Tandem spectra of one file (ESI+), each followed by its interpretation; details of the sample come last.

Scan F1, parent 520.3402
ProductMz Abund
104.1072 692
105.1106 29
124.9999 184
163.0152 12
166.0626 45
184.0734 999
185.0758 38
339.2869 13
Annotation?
Level 3: LPC 18:2 | C26H50NO7P | [M+H]+. Retention 2266 s.
Annotated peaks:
- 104.1072: C5H14NO+
- 124.9999: C2H6O4P+
- 166.0626: C5H13NO3P+
- 184.0734: C5H15NO4P+

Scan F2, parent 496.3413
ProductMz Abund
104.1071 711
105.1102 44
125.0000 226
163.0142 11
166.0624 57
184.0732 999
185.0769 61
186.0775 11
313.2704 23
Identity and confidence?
[M+H]+ of LPC 16:0, C24H50NO7P (rule-based lipid annotation). The spectrum gives chain length, not branching or attachment site. Retention 2274 s.
Annotated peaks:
- 104.1071: C5H14NO+
- 125.0000: C2H6O4P+
- 166.0624: C5H13NO3P+
- 184.0732: C5H15NO4P+

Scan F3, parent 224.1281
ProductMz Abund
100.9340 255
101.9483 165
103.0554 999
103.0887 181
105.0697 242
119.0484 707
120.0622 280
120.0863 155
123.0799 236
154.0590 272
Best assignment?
Ion formula C12H18NO3+; adduct and structure open. Retention 2290 s.
Annotated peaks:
- 103.0554: C8H7+
- 105.0697: C8H9+
- 119.0484: C8H7O+

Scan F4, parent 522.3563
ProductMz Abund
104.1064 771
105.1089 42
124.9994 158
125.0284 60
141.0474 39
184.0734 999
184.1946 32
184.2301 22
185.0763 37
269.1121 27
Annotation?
LPC 18:1, C26H52NO7P, [M+H]+; lysophosphatidylcholine by its class-specific fragments. The chain is known only by its carbons and double bonds. Retention 2295 s.
Annotated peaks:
- 104.1064: C5H14NO+
- 124.9994: C2H6O4P+
- 184.0734: C5H15NO4P+

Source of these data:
Listed for the study as a whole: rat, mouse
Acquired on: 6530 QTOF/MS
Preparation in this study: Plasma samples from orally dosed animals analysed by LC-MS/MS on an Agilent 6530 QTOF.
Run details: material: plasma; time: 4 h
Data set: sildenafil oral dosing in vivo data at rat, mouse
